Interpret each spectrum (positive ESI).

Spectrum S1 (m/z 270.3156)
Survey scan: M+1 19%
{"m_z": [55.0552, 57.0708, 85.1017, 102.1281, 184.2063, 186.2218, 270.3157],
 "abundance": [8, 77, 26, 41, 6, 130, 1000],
 "annotation": ["C4H7+", "C4H9+", "C6H13+", "C6H16N+", "C12H26N+ loss of C6H14", "C12H28N+ loss of C6H12", "C18H40N+ (precursor)"]}
Identity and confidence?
Composition C18H40N+; not identified further. Likely class: Organonitrogen compounds. It comes off at 6.8 min. Energy setting: 60.

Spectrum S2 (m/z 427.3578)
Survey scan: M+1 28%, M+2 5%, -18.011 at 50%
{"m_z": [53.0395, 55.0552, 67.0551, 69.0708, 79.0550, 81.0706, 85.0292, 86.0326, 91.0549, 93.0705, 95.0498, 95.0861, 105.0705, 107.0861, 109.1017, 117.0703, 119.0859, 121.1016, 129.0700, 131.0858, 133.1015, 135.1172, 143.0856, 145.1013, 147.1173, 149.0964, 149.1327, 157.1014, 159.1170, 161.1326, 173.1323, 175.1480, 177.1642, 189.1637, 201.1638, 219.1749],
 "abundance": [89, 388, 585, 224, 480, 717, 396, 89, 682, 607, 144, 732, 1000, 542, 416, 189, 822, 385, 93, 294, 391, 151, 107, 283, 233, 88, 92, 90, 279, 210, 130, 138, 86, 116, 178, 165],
 "annotation": ["C4H5+", "C4H7+", "C5H7+", "C5H9+", "C6H7+", "C6H9+", "C4H5O2+", "", "C7H7+", "C7H9+", "C6H7O+", "C7H11+", "C8H9+", "C8H11+", "C8H13+", "C9H9+", "C9H11+", "C9H13+", "C10H9+", "C10H11+", "C10H13+", "C10H15+", "C11H11+", "C11H13+", "C11H15+", "C10H13O+", "C11H17+", "C12H13+", "C12H15+", "C12H17+", "", "", "C13H21+", "", "", "C15H23O+"]}
Identity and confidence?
Composition C29H47O2+; not identified further. Likely class: Prenol lipids. It comes off at 6.8 min. Energy setting: 60.

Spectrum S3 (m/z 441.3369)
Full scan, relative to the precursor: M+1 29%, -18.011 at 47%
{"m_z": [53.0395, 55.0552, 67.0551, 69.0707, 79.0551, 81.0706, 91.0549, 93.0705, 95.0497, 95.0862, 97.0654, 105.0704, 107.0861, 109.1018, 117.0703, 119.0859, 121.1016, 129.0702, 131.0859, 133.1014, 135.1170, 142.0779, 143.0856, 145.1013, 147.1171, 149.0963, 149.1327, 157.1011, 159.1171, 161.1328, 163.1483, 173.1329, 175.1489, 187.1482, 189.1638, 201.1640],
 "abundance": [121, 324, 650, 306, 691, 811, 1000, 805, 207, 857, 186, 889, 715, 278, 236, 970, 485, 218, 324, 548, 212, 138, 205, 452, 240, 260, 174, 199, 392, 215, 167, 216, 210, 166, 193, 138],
 "annotation": ["C4H5+", "C4H7+", "C5H7+", "C5H9+", "C6H7+", "C6H9+", "C7H7+", "C7H9+", "C6H7O+", "C7H11+", "C6H9O+", "C8H9+", "C8H11+", "C8H13+", "C9H9+", "C9H11+", "C9H13+", "C10H9+", "C10H11+", "C10H13+", "C10H15+", "C11H10+•", "C11H11+", "C11H13+", "C11H15+", "C10H13O+", "C11H17+", "C12H13+", "C12H15+", "C12H17+", "C12H19+", "C13H17+", "C13H19+", "C14H19+", "", "C15H21+"]}
Identity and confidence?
Composition C29H45O3+; not identified further. It comes off at 6.9 min. Energy setting: 60.

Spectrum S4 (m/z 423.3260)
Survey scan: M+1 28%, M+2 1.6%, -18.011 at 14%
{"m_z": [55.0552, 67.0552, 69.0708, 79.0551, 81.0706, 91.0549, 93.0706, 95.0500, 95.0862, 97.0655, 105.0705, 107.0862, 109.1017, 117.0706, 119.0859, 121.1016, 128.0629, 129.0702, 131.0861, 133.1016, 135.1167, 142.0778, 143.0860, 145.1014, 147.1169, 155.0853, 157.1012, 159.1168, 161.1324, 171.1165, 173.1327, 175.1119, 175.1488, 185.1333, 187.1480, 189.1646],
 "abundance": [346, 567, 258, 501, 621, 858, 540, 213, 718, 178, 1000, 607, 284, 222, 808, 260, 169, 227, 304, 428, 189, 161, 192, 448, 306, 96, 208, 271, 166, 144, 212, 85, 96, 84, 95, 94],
 "annotation": ["C4H7+", "C5H7+", "C5H9+", "C6H7+", "C6H9+", "C7H7+", "C7H9+", "C6H7O+", "C7H11+", "C6H9O+", "C8H9+", "C8H11+", "C8H13+", "C9H9+", "C9H11+", "C9H13+", "C10H8+•", "C10H9+", "C10H11+", "C10H13+", "C10H15+", "C11H10+•", "C11H11+", "C11H13+", "C11H15+", "", "C12H13+", "C12H15+", "C12H17+", "", "C13H17+", "C12H15O+", "C13H19+", "C14H17+", "", "C14H21+"]}
What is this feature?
Composition C29H43O2+; not identified further. It comes off at 6.9 min. Energy setting: 60.

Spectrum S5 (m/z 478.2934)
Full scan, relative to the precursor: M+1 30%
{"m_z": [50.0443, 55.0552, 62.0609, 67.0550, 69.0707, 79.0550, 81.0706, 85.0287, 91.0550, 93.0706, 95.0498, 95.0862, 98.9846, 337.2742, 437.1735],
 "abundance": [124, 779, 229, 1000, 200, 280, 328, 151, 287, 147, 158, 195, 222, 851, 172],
 "annotation": ["", "C4H7+", "C2H8NO+", "C5H7+", "C5H9+", "C6H7+", "C6H9+", "C4H5O2+", "C7H7+", "C7H9+", "C6H7O+", "C7H11+", "H4O4P+", "", ""]}
What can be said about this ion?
Lipid: LPE 18:2 (C23H44NO7P, [M+H]+). It comes off at 6.9 min. Energy setting: 60.

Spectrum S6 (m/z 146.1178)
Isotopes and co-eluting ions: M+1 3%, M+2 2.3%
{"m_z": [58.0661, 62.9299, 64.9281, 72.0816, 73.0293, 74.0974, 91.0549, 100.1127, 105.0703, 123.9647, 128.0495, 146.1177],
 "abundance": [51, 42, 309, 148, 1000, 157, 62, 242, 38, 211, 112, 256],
 "annotation": ["C3H8N+ loss of C4H8O2", "", "", "C4H10N+ loss of C3H6O2", "C3H5O2+ loss of C4H11N", "C4H12N+ loss of C3H4O2", "", "C6H14N+ loss of CH2O2", "", "", "", "C7H16NO2+ (precursor)"]}
Which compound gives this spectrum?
Composition C7H16NO2+; not identified further. It comes off at 6.9 min. Energy setting: 60.

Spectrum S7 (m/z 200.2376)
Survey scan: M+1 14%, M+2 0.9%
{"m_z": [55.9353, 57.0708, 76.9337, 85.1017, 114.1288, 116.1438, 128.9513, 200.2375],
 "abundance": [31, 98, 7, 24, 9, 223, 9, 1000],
 "annotation": ["", "C4H9+", "", "C6H13+", "", "C7H18N+ loss of C6H12", "", "C13H30N+ (precursor)"]}
Which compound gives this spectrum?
Composition C13H30N+; not identified further. Likely class: Organonitrogen compounds. It comes off at 6.9 min. Energy setting: 60.

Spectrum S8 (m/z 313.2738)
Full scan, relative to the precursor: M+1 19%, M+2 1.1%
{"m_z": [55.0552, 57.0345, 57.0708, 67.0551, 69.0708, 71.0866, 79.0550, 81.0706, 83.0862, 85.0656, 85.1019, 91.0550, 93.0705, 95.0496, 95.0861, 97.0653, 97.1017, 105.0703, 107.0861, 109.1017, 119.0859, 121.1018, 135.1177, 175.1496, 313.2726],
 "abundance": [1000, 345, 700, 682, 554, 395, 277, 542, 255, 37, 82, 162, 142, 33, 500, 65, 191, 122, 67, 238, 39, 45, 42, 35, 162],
 "annotation": ["C4H7+", "C3H5O+", "C4H9+", "C5H7+", "C5H9+", "C5H11+", "C6H7+", "C6H9+", "C6H11+", "", "C6H13+", "C7H7+", "C7H9+", "", "C7H11+", "C6H9O+", "C7H13+", "C8H9+", "C8H11+", "C8H13+", "", "C9H13+", "C10H15+", "", "C19H37O3+ (precursor)"]}
Best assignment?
Composition C19H37O3+; not identified further. Likely class: Fatty Acyls. May be an in-source fragment. It comes off at 6.9 min. Energy setting: 60.

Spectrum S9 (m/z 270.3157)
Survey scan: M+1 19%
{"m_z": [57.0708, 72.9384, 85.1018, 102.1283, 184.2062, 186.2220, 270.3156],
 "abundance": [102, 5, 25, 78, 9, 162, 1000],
 "annotation": ["C4H9+", "", "C6H13+", "C6H16N+", "C12H26N+ loss of C6H14", "C12H28N+ loss of C6H12", "C18H40N+ (precursor)"]}
Identity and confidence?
Composition C18H40N+; not identified further. Likely class: Organonitrogen compounds. It comes off at 7.0 min. Energy setting: 60.

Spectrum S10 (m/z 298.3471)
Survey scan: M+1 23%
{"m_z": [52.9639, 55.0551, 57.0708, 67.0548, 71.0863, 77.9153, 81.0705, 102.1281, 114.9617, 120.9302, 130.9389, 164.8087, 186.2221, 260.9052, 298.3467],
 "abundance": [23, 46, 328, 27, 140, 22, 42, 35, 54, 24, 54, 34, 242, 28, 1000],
 "annotation": ["", "C4H7+", "C4H9+", "", "C5H11+", "", "", "C6H16N+", "", "", "", "", "C12H28N+", "", "C20H44N+ (precursor)"]}
What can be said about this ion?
Composition C20H44N+; not identified further. Likely class: Organonitrogen compounds. It comes off at 7.0 min. Energy setting: 60.

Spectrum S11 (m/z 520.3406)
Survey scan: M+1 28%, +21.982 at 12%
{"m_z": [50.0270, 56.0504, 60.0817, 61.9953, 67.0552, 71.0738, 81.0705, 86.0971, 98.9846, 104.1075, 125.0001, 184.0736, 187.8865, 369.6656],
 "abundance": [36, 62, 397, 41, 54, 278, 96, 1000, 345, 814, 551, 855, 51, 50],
 "annotation": ["", "C3H6N+", "C3H10N+", "", "C5H7+", "", "C6H9+", "C5H12N+", "H4O4P+", "C5H14NO+", "C2H6O4P+", "C5H15NO4P+", "", ""]}
What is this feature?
LPC 18:2, C26H50NO7P, [M+H]+; lysophosphatidylcholine by its class-specific fragments. It comes off at 7.0 min. Energy setting: 60.

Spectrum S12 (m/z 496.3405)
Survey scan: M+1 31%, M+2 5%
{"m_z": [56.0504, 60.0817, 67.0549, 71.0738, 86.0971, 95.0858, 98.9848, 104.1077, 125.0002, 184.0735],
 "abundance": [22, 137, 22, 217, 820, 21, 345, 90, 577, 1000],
 "annotation": ["", "C3H10N+", "", "", "C5H12N+", "", "H4O4P+", "C5H14NO+", "C2H6O4P+", "C5H15NO4P+"]}
Best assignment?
Lipid: LPC 16:0 (C24H50NO7P, [M+H]+). The spectrum gives chain length, not branching or attachment site. It comes off at 7.1 min. Energy setting: 60.

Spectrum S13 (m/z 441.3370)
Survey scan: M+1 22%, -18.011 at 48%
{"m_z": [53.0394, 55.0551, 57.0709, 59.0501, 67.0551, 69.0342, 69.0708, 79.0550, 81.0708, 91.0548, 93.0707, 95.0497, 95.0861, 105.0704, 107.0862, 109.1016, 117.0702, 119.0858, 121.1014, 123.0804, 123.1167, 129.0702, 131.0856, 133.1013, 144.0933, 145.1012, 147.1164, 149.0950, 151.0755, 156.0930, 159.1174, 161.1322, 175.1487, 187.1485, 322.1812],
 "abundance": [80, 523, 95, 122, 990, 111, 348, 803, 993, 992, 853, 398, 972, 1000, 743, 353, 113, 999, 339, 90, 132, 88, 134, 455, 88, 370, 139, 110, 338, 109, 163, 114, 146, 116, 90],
 "annotation": ["C4H5+", "C4H7+", "C4H9+", "C3H7O+", "C5H7+", "C4H5O+", "C5H9+", "C6H7+", "C6H9+", "C7H7+", "C7H9+", "C6H7O+", "C7H11+", "C8H9+", "C8H11+", "C8H13+", "C9H9+", "C9H11+", "C9H13+", "C8H11O+", "C9H15+", "C10H9+", "C10H11+", "C10H13+", "", "C11H13+", "", "", "C9H11O2+", "", "C12H15+", "", "C13H19+", "C14H19+", ""]}
What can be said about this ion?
Composition C29H45O3+; not identified further. It comes off at 7.1 min. Energy setting: 60.

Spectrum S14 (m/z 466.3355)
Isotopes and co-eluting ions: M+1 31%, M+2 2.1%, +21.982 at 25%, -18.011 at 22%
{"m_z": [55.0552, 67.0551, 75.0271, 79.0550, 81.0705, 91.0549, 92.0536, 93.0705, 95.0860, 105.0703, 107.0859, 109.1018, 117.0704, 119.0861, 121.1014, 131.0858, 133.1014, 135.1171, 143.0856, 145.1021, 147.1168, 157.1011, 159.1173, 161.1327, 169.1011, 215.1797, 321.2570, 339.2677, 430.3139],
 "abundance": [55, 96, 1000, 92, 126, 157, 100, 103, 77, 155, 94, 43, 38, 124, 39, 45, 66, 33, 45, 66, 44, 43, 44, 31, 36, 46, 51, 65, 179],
 "annotation": ["C4H7+", "C5H7+", "C3H7S+", "C6H7+", "C6H9+", "C7H7+", "C3H10NS+", "C7H9+", "C7H11+", "C8H9+", "C8H11+", "C8H13+", "", "C9H11+", "", "C10H11+", "C10H13+", "", "C11H11+", "C11H13+", "C11H15+", "C12H13+", "C12H15+", "", "", "C16H23+", "", "", ""]}
Which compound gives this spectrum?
Composition C27H48NO3S+; not identified further. Likely class: Steroids and steroid derivatives. It comes off at 7.1 min. Energy setting: 60.

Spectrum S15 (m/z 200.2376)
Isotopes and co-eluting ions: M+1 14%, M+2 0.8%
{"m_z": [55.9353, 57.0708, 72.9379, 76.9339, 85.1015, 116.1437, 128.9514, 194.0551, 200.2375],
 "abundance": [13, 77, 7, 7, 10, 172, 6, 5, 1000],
 "annotation": ["", "C4H9+", "", "", "C6H13+", "C7H18N+ loss of C6H12", "", "", "C13H30N+ (precursor)"]}
Annotation?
Composition C13H30N+; not identified further. Likely class: Organonitrogen compounds. It comes off at 7.1 min. Energy setting: 60.

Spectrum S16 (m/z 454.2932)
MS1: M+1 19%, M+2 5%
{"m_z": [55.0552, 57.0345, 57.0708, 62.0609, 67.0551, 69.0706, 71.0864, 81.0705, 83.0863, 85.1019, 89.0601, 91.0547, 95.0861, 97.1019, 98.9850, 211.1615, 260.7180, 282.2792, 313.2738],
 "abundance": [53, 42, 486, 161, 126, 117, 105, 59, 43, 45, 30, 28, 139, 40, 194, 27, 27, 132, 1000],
 "annotation": ["C4H7+", "C3H5O+", "C4H9+", "C2H8NO+", "C5H7+", "C5H9+", "C5H11+", "C6H9+", "C6H11+", "C6H13+", "", "", "C7H11+", "", "H4O4P+", "", "", "", ""]}
Identity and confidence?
lysophosphatidylethanolamine; LPE 16:0; C21H44NO7P; [M+H]+. Branching and the place of the chain on the backbone are not determined. It comes off at 7.1 min. Energy setting: 60.

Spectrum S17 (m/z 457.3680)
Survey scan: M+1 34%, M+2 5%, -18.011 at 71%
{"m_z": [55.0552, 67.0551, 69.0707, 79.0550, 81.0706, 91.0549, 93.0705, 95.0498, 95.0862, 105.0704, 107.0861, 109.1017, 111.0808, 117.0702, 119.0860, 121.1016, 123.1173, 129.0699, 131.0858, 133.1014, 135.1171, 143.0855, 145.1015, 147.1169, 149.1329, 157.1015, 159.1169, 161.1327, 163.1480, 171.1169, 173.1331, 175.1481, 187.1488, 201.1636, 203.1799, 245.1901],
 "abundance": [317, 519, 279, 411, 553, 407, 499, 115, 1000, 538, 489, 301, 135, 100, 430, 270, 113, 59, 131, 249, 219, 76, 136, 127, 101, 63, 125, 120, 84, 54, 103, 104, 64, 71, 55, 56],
 "annotation": ["C4H7+", "C5H7+", "C5H9+", "C6H7+", "C6H9+", "C7H7+", "C7H9+", "C6H7O+", "C7H11+", "C8H9+", "C8H11+", "C8H13+", "C7H11O+", "C9H9+", "C9H11+", "C9H13+", "C9H15+", "C10H9+", "C10H11+", "C10H13+", "C10H15+", "C11H11+", "C11H13+", "C11H15+", "C11H17+", "C12H13+", "C12H15+", "C12H17+", "", "C13H15+", "C13H17+", "C13H19+", "C14H19+", "", "C15H23+", ""]}
Identity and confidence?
Composition C30H49O3+; not identified further. Likely class: Prenol lipids. It comes off at 7.1 min. Energy setting: 60.

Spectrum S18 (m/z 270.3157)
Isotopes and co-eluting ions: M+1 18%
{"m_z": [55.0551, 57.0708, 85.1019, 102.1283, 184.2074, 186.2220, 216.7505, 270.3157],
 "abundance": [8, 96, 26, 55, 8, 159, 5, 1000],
 "annotation": ["C4H7+", "C4H9+", "C6H13+", "C6H16N+", "C12H26N+ loss of C6H14", "C12H28N+ loss of C6H12", "", "C18H40N+ (precursor)"]}
Identity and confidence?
Composition C18H40N+; not identified further. Likely class: Organonitrogen compounds. It comes off at 7.2 min. Energy setting: 60.

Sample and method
Species: Rattus norvegicus
Acquired on: Thermo Q Exactive Orbitrap
Health: CCl4-induced liver fibrosis
Time: 2 weeks
Treatment: normal saline (CCl4 model control)
Material: feces
This injection: concentration: 0.90%
Dataset: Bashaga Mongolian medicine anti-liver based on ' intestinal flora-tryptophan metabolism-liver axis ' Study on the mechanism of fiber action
